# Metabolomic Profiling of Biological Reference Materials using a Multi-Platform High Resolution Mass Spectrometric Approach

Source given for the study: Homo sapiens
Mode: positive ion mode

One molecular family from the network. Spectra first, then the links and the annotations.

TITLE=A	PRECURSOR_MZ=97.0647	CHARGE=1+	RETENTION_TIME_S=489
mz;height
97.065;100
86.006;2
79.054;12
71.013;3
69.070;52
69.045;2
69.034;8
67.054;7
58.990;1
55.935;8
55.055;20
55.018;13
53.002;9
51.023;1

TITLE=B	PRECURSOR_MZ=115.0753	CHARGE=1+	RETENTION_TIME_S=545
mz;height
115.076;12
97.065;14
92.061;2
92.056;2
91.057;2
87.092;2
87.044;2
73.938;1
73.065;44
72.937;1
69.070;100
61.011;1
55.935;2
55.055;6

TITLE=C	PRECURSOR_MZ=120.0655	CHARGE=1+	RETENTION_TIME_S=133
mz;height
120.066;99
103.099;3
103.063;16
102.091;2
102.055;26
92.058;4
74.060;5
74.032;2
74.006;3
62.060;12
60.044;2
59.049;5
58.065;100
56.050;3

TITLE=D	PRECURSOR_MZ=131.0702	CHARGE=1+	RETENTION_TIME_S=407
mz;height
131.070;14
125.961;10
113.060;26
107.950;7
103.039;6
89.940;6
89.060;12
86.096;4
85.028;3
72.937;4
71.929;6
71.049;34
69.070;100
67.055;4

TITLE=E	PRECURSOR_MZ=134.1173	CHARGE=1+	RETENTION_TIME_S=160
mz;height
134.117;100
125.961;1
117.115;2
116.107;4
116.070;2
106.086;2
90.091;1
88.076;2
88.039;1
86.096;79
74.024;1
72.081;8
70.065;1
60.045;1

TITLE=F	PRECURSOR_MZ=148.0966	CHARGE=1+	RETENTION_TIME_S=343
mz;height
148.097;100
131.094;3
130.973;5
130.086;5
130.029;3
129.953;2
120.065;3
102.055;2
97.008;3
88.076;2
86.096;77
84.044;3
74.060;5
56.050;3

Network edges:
D = B +O (15.995)
F = D +H3N (17.026)
B = A +H2O (18.011)
F = E +O -H2 (13.979)
F = C +C2H4 (28.031)

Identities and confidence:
D: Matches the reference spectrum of Mevalolactone. Formula C6H10O3, ion [M+H]+, structure CC1(O)CCOC(=O)C1. Belongs to Lactones.
B: Likely formula C6H10O2 ([M+H]+, ion C6H11O2+). Likely class: Lactones.
F: The ion is C6H14NO3+. Likely class: Carboxylic acids and derivatives.
A: The ion is C6H9O+.
E: The ion is C6H16NO2+. Likely class: Organonitrogen compounds.
C: The ion is C4H10NO3+. Likely class: Carboxylic acids and derivatives.
